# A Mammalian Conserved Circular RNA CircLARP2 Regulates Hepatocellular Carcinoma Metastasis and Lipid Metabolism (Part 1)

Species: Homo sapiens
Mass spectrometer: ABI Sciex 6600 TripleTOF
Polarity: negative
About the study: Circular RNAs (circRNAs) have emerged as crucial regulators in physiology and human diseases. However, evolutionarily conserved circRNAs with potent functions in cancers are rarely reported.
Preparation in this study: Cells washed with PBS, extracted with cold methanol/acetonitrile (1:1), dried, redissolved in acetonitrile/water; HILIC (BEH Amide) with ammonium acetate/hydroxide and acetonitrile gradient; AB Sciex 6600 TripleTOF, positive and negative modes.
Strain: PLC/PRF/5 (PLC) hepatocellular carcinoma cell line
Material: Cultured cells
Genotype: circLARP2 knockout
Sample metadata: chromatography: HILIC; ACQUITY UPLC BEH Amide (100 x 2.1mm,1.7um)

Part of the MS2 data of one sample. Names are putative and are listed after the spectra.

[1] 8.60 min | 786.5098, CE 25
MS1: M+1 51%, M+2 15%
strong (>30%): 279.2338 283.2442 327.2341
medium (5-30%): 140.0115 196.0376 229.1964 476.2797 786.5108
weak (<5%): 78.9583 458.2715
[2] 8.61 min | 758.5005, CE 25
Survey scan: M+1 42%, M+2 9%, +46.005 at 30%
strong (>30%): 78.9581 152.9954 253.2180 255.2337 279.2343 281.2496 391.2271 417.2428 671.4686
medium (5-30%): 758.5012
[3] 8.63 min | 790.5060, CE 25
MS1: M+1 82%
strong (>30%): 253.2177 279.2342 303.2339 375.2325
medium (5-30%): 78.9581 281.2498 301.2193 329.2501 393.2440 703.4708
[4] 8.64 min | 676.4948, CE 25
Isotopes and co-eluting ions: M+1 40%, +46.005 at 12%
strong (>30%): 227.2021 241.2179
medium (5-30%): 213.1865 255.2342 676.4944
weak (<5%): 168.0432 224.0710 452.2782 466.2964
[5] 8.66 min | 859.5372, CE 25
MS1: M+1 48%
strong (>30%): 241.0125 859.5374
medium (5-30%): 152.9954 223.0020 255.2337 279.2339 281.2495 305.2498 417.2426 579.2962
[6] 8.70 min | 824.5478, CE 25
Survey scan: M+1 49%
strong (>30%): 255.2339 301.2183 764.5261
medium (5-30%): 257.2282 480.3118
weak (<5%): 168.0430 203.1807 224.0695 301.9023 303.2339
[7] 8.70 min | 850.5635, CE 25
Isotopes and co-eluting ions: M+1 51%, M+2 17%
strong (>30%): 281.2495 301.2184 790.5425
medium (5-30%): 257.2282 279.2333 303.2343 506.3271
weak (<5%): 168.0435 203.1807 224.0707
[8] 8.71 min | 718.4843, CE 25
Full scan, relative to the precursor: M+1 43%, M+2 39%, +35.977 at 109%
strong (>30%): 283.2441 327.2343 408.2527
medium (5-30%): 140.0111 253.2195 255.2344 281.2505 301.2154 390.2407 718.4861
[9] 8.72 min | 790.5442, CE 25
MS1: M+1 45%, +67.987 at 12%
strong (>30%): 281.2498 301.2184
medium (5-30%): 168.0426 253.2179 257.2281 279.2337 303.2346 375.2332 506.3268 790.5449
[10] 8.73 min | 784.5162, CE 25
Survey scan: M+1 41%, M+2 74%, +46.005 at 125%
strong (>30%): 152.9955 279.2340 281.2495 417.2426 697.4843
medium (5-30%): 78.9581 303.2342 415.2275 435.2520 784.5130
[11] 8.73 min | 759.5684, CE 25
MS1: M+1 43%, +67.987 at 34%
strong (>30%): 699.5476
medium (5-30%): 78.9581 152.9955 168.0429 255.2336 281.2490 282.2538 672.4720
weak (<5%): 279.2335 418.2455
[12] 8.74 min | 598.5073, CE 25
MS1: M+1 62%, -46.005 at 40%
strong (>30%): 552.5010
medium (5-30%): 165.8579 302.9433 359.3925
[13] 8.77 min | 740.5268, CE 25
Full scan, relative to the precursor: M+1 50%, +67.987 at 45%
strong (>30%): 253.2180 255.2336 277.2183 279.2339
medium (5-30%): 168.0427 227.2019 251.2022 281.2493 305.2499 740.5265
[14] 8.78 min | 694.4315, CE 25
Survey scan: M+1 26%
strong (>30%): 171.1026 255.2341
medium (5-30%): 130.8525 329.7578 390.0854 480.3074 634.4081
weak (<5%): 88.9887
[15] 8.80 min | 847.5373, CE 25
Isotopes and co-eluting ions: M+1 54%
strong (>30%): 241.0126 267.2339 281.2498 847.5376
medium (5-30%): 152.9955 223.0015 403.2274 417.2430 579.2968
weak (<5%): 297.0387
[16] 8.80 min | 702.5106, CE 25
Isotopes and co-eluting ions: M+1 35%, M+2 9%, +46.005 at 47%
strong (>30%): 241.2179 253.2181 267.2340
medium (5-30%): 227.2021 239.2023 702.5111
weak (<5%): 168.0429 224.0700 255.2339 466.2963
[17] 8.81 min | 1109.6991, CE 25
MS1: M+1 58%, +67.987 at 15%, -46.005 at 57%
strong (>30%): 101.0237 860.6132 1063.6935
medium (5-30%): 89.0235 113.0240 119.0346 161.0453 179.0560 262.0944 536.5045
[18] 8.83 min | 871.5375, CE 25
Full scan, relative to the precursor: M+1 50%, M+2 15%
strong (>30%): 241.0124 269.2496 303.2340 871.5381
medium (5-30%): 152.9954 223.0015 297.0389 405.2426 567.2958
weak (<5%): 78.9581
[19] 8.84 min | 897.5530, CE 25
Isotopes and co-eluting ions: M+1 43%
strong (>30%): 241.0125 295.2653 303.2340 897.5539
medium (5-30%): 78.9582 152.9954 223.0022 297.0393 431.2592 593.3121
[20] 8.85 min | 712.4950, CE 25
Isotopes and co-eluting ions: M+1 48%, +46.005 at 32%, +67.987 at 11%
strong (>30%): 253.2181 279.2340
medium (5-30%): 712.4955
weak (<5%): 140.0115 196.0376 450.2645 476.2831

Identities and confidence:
1 (786.5098): Level 3: PE 18:2_22:6 | C45H74NO8P | [M-H]-.
Peak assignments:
  140.0115 = C2H7NO4P-
  196.0376 = C5H11NO5P-
  229.1964 = C17H25-
  279.2338 = C18H31O2-
  283.2442 = C21H31-
  327.2341 = C22H31O2-
  476.2797 = C23H43NO7P-
  786.5108 = C45H73NO8P- (precursor)
2 (758.5005): phosphatidylserine; PS 34:2; C40H74NO10P; [M-H]-.
Peak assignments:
  152.9954 = C3H6O5P-
  253.2180 = C16H29O2-
  255.2337 = C16H31O2-
  279.2343 = C18H31O2-
  281.2496 = C18H33O2-
  391.2271 = C19H36O6P-
  417.2428 = C21H38O6P-
  671.4686 = C37H68O8P- (loss of C3H5NO2)
  758.5012 = C40H73NO10P- (precursor)
3 (790.5060): Lipid PS O-38:7 (C44H74NO9P, [M-H]-); chains and positions are not fixed.
Peak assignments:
  253.2177 = C16H29O2-
  279.2342 = C18H31O2-
  281.2498 = C18H33O2-
  303.2339 = C20H31O2-
  329.2501 = C22H33O2-
  375.2325 = C19H36O5P-
  393.2440 = C26H33O3-
4 (676.4948): The ion is C36H71NO8P-. Likely class: Glycerophospholipids.
Peak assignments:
  168.0432 = C4H11NO4P-
  213.1865 = C13H25O2-
  227.2021 = C14H27O2-
  241.2179 = C15H29O2-
  255.2342 = C16H31O2-
  676.4944 = C36H71NO8P- (precursor)
5 (859.5372): phosphatidylinositol; PI 36:3; C45H81O13P; [M-H]-.
Peak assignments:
  152.9954 = C3H6O5P-
  223.0020 = C6H8O7P-
  241.0125 = C6H10O8P-
  255.2337 = C16H31O2-
  279.2339 = C18H31O2-
  281.2495 = C18H33O2-
  305.2498 = C20H33O2-
  417.2426 = C21H38O6P-
  579.2962 = C27H48O11P-
  859.5374 = C45H80O13P- (precursor)
6 (824.5478): phosphatidylcholine; PC 16:0_20:5; C44H78NO8P; [M+HCOO]-.
Peak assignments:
  255.2339 = C16H31O2-
  257.2282 = C19H29-
  301.2183 = C20H29O2-
  480.3118 = C23H47NO7P-
  764.5261 = C43H75NO8P- (loss of C2H4O2)
7 (850.5635): [M+HCOO]- of PC 18:1_20:5, C46H80NO8P (rule-based lipid annotation).
Peak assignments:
  168.0435 = C4H11NO4P-
  224.0707 = C7H15NO5P-
  257.2282 = C19H29-
  279.2333 = C18H31O2-
  281.2495 = C18H33O2-
  301.2184 = C20H29O2-
  303.2343 = C20H31O2-
  506.3271 = C25H49NO7P-
  790.5425 = C45H77NO8P- (loss of C2H4O2)
8 (718.4843): Lipid PE O-36:7 (C41H70NO7P, [M-H]-); chains and positions are not fixed.
Peak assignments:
  255.2344 = C16H31O2-
  283.2441 = C21H31-
  327.2343 = C22H31O2-
  408.2527 = C19H39NO6P-
  718.4861 = C41H69NO7P- (precursor)
9 (790.5442): The ion is C45H77NO8P-. Likely class: Glycerophospholipids.
Peak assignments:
  253.2179 = C16H29O2-
  257.2281 = C19H29-
  279.2337 = C18H31O2-
  281.2498 = C18H33O2-
  301.2184 = C20H29O2-
  303.2346 = C20H31O2-
  375.2332 = C26H31O2-
  506.3268 = C25H49NO7P-
  790.5449 = C45H77NO8P- (precursor)
10 (784.5162): Level 3: PS 18:1_18:2 | C42H76NO10P | [M-H]-.
Peak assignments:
  152.9955 = C3H6O5P-
  279.2340 = C18H31O2-
  281.2495 = C18H33O2-
  303.2342 = C20H31O2-
  415.2275 = C21H36O6P-
  417.2426 = C21H38O6P-
  435.2520 = C21H40O7P-
  697.4843 = C39H70O8P- (loss of C3H5NO2)
  784.5130 = C42H75NO10P- (precursor)
11 (759.5684): SM 35:2;O2, C40H79N2O6P, [M+HCOO]-; sphingomyelin by its class-specific fragments. Only the total of carbons and double bonds is known.
Peak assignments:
  168.0429 = C4H11NO4P-
  255.2336 = C16H31O2-
  279.2335 = C18H31O2-
  281.2490 = C18H33O2-
  699.5476 = C39H76N2O6P- (loss of C2H4O2)
12 (598.5073): The ion is C35H68NO6-.
Peak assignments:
  552.5010 = C34H66NO4- (loss of CH2O2)
13 (740.5268): The ion is C41H75NO8P-. Likely class: Glycerophospholipids.
Peak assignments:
  168.0427 = C4H11NO4P-
  227.2019 = C14H27O2-
  251.2022 = C16H27O2-
  253.2180 = C16H29O2-
  255.2336 = C16H31O2-
  277.2183 = C18H29O2-
  279.2339 = C18H31O2-
  281.2493 = C18H33O2-
  305.2499 = C20H33O2-
  740.5265 = C41H75NO8P- (precursor)
14 (694.4315): Lipid PC 25:1;O (C33H64NO9P, [M+HCOO]-); chains and positions are not fixed.
Peak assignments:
  88.9887 = C2HO4-
  171.1026 = C9H15O3-
  255.2341 = C16H31O2-
15 (847.5373): Head-group and chain ions give phosphatidylinositol: PI 17:1_18:1, C44H81O13P, [M-H]-. Double-bond positions are not determined.
Peak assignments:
  152.9955 = C3H6O5P-
  223.0015 = C6H8O7P-
  241.0126 = C6H10O8P-
  267.2339 = C17H31O2-
  281.2498 = C18H33O2-
  297.0387 = C9H14O9P-
  403.2274 = C20H36O6P-
  417.2430 = C21H38O6P-
  579.2968 = C27H48O11P-
  847.5376 = C44H80O13P- (precursor)
16 (702.5106): The ion is C38H73NO8P-. Likely class: Glycerophospholipids.
Peak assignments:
  168.0429 = C4H11NO4P-
  227.2021 = C14H27O2-
  239.2023 = C15H27O2-
  241.2179 = C15H29O2-
  253.2181 = C16H29O2-
  267.2340 = C17H31O2-
  466.2963 = C22H45NO7P-
  702.5111 = C38H73NO8P- (precursor)
17 (1109.6991): The ion is C55H101N2O20-. Likely class: Sphingolipids.
Peak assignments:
  113.0240 = C5H5O3-
  119.0346 = C4H7O4-
  161.0453 = C6H9O5-
  179.0560 = C6H11O6-
  262.0944 = C10H16NO7-
  860.6132 = C46H86NO13-
  1063.6935 = C54H99N2O18- (loss of CH2O2)
18 (871.5375): Lipid: PI 17:0_20:4 (C46H81O13P, [M-H]-). Double-bond positions are not determined.
Peak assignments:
  152.9954 = C3H6O5P-
  223.0015 = C6H8O7P-
  241.0124 = C6H10O8P-
  269.2496 = C17H33O2-
  297.0389 = C9H14O9P-
  303.2340 = C20H31O2-
  405.2426 = C20H38O6P-
  567.2958 = C26H48O11P-
  871.5381 = C46H80O13P- (precursor)
19 (897.5530): Level 3: PI 19:1_20:4 | C48H83O13P | [M-H]-.
Peak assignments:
  152.9954 = C3H6O5P-
  223.0022 = C6H8O7P-
  241.0125 = C6H10O8P-
  295.2653 = C19H35O2-
  297.0393 = C9H14O9P-
  303.2340 = C20H31O2-
  431.2592 = C22H40O6P-
  593.3121 = C28H50O11P-
  897.5539 = C48H82O13P- (precursor)
20 (712.4950): Fragments are those of a phosphatidylethanolamine. Mass fits PE 16:1_18:2, C39H72NO8P, as [M-H]-.
Peak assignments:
  140.0115 = C2H7NO4P-
  253.2181 = C16H29O2-
  279.2340 = C18H31O2-
  712.4955 = C39H71NO8P- (precursor)
